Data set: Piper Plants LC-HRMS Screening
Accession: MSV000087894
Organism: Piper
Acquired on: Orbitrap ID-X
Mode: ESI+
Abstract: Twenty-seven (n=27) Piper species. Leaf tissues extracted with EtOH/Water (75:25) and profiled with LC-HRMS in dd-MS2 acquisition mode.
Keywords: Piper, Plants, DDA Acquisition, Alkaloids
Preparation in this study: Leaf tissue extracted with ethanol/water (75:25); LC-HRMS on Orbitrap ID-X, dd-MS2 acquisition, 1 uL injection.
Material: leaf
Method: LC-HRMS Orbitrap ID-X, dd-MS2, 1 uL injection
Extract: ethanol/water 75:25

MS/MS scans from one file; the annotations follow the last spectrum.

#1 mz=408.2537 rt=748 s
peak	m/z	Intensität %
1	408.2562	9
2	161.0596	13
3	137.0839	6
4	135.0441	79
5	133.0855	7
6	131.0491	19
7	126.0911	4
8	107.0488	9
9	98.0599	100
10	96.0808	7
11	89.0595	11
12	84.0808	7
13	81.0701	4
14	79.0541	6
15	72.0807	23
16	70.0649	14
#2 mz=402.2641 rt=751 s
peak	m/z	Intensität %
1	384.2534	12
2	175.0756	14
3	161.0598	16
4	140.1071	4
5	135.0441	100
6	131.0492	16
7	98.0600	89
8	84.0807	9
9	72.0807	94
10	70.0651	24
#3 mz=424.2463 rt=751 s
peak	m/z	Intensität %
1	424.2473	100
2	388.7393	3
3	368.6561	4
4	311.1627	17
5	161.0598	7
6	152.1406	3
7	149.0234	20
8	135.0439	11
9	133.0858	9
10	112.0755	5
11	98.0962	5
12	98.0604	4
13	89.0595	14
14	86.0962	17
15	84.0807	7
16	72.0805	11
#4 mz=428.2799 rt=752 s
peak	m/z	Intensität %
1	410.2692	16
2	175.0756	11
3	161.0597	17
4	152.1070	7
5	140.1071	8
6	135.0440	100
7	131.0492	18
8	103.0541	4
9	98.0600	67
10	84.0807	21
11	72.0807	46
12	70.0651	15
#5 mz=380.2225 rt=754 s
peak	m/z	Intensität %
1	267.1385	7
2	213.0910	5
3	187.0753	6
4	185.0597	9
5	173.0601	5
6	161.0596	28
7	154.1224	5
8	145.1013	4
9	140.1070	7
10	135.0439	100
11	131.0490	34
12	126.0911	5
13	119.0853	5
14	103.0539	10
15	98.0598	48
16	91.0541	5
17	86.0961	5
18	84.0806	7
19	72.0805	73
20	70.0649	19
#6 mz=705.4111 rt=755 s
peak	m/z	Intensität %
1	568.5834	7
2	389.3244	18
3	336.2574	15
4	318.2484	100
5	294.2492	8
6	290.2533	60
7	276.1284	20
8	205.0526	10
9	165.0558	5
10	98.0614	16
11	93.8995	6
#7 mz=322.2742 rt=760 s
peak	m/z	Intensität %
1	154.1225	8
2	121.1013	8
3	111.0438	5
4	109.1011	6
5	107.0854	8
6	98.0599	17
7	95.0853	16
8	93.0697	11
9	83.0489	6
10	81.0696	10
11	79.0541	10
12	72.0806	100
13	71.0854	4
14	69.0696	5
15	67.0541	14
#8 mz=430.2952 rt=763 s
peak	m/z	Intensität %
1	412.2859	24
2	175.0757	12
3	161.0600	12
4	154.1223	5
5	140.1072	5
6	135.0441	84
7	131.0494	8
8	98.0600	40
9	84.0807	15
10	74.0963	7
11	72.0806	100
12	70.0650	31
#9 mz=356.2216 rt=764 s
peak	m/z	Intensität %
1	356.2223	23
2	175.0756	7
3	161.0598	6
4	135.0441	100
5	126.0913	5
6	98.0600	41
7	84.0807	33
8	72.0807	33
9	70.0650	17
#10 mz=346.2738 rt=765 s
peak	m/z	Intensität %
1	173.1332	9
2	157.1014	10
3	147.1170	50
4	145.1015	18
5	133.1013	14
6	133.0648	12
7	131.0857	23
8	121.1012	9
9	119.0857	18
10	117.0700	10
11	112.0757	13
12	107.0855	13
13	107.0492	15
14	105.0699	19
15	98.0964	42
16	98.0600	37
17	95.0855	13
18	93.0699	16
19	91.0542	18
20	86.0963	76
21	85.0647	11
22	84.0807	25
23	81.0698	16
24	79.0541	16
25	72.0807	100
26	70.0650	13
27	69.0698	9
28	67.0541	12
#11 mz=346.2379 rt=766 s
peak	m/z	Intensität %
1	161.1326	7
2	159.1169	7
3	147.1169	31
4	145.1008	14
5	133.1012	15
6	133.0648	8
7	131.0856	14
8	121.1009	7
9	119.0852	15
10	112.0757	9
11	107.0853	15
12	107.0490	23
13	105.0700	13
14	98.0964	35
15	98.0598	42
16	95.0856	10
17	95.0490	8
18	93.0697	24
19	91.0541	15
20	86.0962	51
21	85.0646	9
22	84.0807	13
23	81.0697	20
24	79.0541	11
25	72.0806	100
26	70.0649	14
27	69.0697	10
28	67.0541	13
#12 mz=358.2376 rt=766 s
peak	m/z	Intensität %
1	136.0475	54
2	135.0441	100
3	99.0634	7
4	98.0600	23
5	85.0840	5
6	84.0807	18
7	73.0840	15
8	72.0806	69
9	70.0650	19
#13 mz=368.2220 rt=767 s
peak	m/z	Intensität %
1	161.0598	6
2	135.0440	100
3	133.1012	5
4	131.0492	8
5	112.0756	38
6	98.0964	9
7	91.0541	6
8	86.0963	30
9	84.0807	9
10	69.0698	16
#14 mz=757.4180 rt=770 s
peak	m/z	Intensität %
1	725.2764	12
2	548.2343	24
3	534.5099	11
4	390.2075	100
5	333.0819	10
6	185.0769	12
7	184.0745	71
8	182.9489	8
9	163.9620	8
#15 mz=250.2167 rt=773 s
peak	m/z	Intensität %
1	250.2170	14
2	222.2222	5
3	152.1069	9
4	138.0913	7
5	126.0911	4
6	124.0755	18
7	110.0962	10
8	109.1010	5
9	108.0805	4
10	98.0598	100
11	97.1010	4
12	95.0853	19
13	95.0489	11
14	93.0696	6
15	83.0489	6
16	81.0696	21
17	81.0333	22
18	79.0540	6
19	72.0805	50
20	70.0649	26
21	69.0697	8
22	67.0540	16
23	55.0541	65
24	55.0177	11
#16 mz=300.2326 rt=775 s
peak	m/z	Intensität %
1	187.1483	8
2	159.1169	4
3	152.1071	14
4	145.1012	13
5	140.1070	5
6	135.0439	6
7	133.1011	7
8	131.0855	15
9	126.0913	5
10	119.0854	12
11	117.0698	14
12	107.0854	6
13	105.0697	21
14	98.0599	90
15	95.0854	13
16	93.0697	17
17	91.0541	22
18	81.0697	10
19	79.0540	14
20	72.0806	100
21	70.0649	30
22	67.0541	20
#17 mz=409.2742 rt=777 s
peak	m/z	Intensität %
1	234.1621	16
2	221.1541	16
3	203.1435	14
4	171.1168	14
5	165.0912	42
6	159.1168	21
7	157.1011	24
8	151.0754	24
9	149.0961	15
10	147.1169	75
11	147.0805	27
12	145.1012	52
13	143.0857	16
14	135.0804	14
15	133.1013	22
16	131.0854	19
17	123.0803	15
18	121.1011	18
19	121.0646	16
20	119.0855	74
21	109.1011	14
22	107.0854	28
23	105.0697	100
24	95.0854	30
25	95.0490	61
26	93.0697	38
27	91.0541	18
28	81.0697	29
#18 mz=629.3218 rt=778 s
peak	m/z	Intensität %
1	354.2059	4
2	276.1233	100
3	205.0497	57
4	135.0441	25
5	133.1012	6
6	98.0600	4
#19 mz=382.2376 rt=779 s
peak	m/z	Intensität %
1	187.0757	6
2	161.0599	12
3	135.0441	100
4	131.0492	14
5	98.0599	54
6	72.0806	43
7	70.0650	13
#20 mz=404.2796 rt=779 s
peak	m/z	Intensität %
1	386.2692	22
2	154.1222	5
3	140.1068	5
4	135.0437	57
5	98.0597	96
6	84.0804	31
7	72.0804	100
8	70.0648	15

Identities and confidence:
1 (408.2537): Ion C26H34NO3+, likely [M+H]+ of C26H33NO3; structure open.
Peak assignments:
408.2562 C26H34NO3+ precursor
161.0596 C10H9O2+
135.0441 C8H7O2+
131.0491 C9H7O+
126.0911 C7H12NO+
107.0488 C7H7O+
98.0599 C5H8NO+
96.0808 C6H10N+
84.0808 C5H10N+
81.0701 C6H9+
79.0541 C6H7+
72.0807 C4H10N+
70.0649 C4H8N+
2 (402.2641): Ion C24H36NO4+, likely [M+H]+ of C24H35NO4; structure open.
Peak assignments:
384.2534 C24H34NO3+
175.0756 C11H11O2+
161.0598 C10H9O2+
140.1071 C8H14NO+
135.0441 C8H7O2+
131.0492 C9H7O+
98.0600 C5H8NO+
84.0807 C5H10N+
72.0807 C4H10N+
70.0651 C4H8N+
3 (424.2463): Ion C24H35NNaO4+, likely [M+Na]+ of C24H35NO4; structure open. Class: Benzodioxoles. Another ion of the same compound would help confirm this.
Peak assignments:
424.2473 C24H35NNaO4+ precursor
311.1627 C18H24NaO3+
161.0598 C10H9O2+
152.1406 C8H19NNa+
149.0234 C8H5O3+
135.0439 C8H7O2+
112.0755 C6H10NO+
98.0962 C6H12N+
98.0604 C5H8NO+
86.0962 C5H12N+
84.0807 C5H10N+
72.0805 C4H10N+
4 (428.2799): The ion is C26H38NO4+.
Peak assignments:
410.2692 C26H36NO3+
175.0756 C11H11O2+
161.0597 C10H9O2+
152.1070 C9H14NO+
140.1071 C8H14NO+
135.0440 C8H7O2+
131.0492 C9H7O+
103.0541 C8H7+
98.0600 C5H8NO+
84.0807 C5H10N+
72.0807 C4H10N+
70.0651 C4H8N+
5 (380.2225): The ion is C24H30NO3+. Confidence 1.00.
Peak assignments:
267.1385 C18H19O2+
213.0910 C14H13O2+
187.0753 C12H11O2+
185.0597 C12H9O2+
173.0601 C11H9O2+
161.0596 C10H9O2+
154.1224 C9H16NO+
145.1013 C11H13+
140.1070 C8H14NO+
135.0439 C8H7O2+
131.0490 C9H7O+
126.0911 C7H12NO+
119.0853 C9H11+
103.0539 C8H7+
98.0598 C5H8NO+
91.0541 C7H7+
86.0961 C5H12N+
84.0806 C5H10N+
72.0805 C4H10N+
70.0649 C4H8N+
6 (705.4111): Unassigned.
7 (322.2742): Ion C20H36NO2+, likely [M+H]+ of C20H35NO2; structure open.
Peak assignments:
154.1225 C9H16NO+
121.1013 C9H13+
111.0438 C6H7O2+
109.1011 C8H13+
107.0854 C8H11+
98.0599 C5H8NO+
95.0853 C7H11+
93.0697 C7H9+
83.0489 C5H7O+
81.0696 C6H9+
79.0541 C6H7+
72.0806 C4H10N+
71.0854 C5H11+
69.0696 C5H9+
67.0541 C5H7+
8 (430.2952): The ion is C26H40NO4+. Confidence 1.00.
Peak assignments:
412.2859 C26H38NO3+
175.0757 C11H11O2+
161.0600 C10H9O2+
154.1223 C9H16NO+
140.1072 C8H14NO+
135.0441 C8H7O2+
131.0494 C9H7O+
98.0600 C5H8NO+
84.0807 C5H10N+
74.0963 C4H12N+
72.0806 C4H10N+
70.0650 C4H8N+
9 (356.2216): The ion is C22H30NO3+. Confidence 1.00.
Peak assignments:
356.2223 C22H30NO3+ precursor
175.0756 C11H11O2+
161.0598 C10H9O2+
135.0441 C8H7O2+
126.0913 C7H12NO+
98.0600 C5H8NO+
84.0807 C5H10N+
72.0807 C4H10N+
70.0650 C4H8N+
10 (346.2738): Ion C22H36NO2+, likely [M+H]+ of C22H35NO2; structure open. Confidence 0.72.
Peak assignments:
173.1332 C13H17+
157.1014 C12H13+
147.1170 C11H15+
145.1015 C11H13+
133.1013 C10H13+
133.0648 C9H9O+
131.0857 C10H11+
121.1012 C9H13+
119.0857 C9H11+
117.0700 C9H9+
112.0757 C6H10NO+
107.0855 C8H11+
107.0492 C7H7O+
105.0699 C8H9+
98.0964 C6H12N+
98.0600 C5H8NO+
95.0855 C7H11+
93.0699 C7H9+
91.0542 C7H7+
86.0963 C5H12N+
85.0647 C5H9O+
84.0807 C5H10N+
81.0698 C6H9+
79.0541 C6H7+
72.0807 C4H10N+
70.0650 C4H8N+
69.0698 C5H9+
67.0541 C5H7+
11 (346.2379): The ion is C21H32NO3+. Confidence 0.98.
Peak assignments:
161.1326 C12H17+
159.1169 C12H15+
147.1169 C11H15+
145.1008 C11H13+
133.1012 C10H13+
133.0648 C9H9O+
131.0856 C10H11+
121.1009 C9H13+
119.0852 C9H11+
112.0757 C6H10NO+
107.0853 C8H11+
107.0490 C7H7O+
105.0700 C8H9+
98.0964 C6H12N+
98.0598 C5H8NO+
95.0856 C7H11+
95.0490 C6H7O+
93.0697 C7H9+
91.0541 C7H7+
86.0962 C5H12N+
85.0646 C5H9O+
84.0807 C5H10N+
81.0697 C6H9+
79.0541 C6H7+
72.0806 C4H10N+
70.0649 C4H8N+
69.0697 C5H9+
67.0541 C5H7+
12 (358.2376): Ion C22H32NO3+, likely [M+H]+ of C22H31NO3; structure open. Confidence 0.95.
Peak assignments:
135.0441 C8H7O2+
98.0600 C5H8NO+
84.0807 C5H10N+
72.0806 C4H10N+
70.0650 C4H8N+
Structure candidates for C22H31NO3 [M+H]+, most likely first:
O=C(CCCCCCCCC=Cc1ccc2c(c1)OCO2)N1CCCC1 (in silico) (0.21)
other (0.79)
13 (368.2220): The ion is C23H30NO3+.
Peak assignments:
161.0598 C10H9O2+
135.0440 C8H7O2+
133.1012 C10H13+
131.0492 C9H7O+
112.0756 C6H10NO+
98.0964 C6H12N+
91.0541 C7H7+
86.0963 C5H12N+
84.0807 C5H10N+
69.0698 C5H9+
14 (757.4180): No annotation.
15 (250.2167): The ion is C16H28NO+. Confidence 0.99.
Peak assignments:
250.2170 C16H28NO+ precursor
222.2222 C15H28N+
152.1069 C9H14NO+
138.0913 C8H12NO+
126.0911 C7H12NO+
124.0755 C7H10NO+
110.0962 C7H12N+
109.1010 C8H13+
108.0805 C7H10N+
98.0598 C5H8NO+
97.1010 C7H13+
95.0853 C7H11+
95.0489 C6H7O+
93.0696 C7H9+
83.0489 C5H7O+
81.0696 C6H9+
81.0333 C5H5O+
79.0540 C6H7+
72.0805 C4H10N+
70.0649 C4H8N+
69.0697 C5H9+
67.0540 C5H7+
55.0541 C4H7+
55.0177 C3H3O+
16 (300.2326): Tentative composition C20H30NO+. Confidence 0.88.
Peak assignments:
187.1483 C14H19+
159.1169 C12H15+
152.1071 C9H14NO+
145.1012 C11H13+
140.1070 C8H14NO+
133.1011 C10H13+
131.0855 C10H11+
126.0913 C7H12NO+
119.0854 C9H11+
117.0698 C9H9+
107.0854 C8H11+
105.0697 C8H9+
98.0599 C5H8NO+
95.0854 C7H11+
93.0697 C7H9+
91.0541 C7H7+
81.0697 C6H9+
79.0540 C6H7+
72.0806 C4H10N+
70.0649 C4H8N+
67.0541 C5H7+
17 (409.2742): Ion C27H37O3+, likely [M+H]+ of C27H36O3; structure open. Class: Prenol lipids. Confidence 0.81.
Peak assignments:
234.1621 C15H22O2+•
221.1541 C14H21O2+
203.1435 C14H19O+
171.1168 C13H15+
165.0912 C10H13O2+
159.1168 C12H15+
157.1011 C12H13+
151.0754 C9H11O2+
149.0961 C10H13O+
147.1169 C11H15+
147.0805 C10H11O+
145.1012 C11H13+
143.0857 C11H11+
135.0804 C9H11O+
133.1013 C10H13+
131.0854 C10H11+
123.0803 C8H11O+
121.1011 C9H13+
121.0646 C8H9O+
119.0855 C9H11+
109.1011 C8H13+
107.0854 C8H11+
105.0697 C8H9+
95.0854 C7H11+
95.0490 C6H7O+
93.0697 C7H9+
91.0541 C7H7+
81.0697 C6H9+
Structure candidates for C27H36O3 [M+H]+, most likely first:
Apo-10'-violaxanthal, CC(C=CC=O)=CC=CC=C(C)C=CC=C(C)C=CC12OC1(C)CC(O)CC2(C)C (0.23)
CC(C=CC=O)=CC=CC=C(C)C=CC=C(C)C1C=C2C(C)(C)CC(O)CC2(C)O1 (in silico) (0.05)
CC(=O)CCCC(C)(C)C(=O)C=CC(C)=CC=CC(C)=CC=CC=C(C)C=CC=O (0.03)
other (0.69)
18 (629.3218): No confident match or formula.
19 (382.2376): The ion is C24H32NO3+. Confidence 1.00.
Peak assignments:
187.0757 C12H11O2+
161.0599 C10H9O2+
135.0441 C8H7O2+
131.0492 C9H7O+
98.0599 C5H8NO+
72.0806 C4H10N+
70.0650 C4H8N+
20 (404.2796): Ion C24H38NO4+, likely [M+H]+ of C24H37NO4; structure open. Class: Benzodioxoles. Confidence 1.00.
Peak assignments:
386.2692 C24H36NO3+
154.1222 C9H16NO+
140.1068 C8H14NO+
135.0437 C8H7O2+
98.0597 C5H8NO+
84.0804 C5H10N+
72.0804 C4H10N+
70.0648 C4H8N+
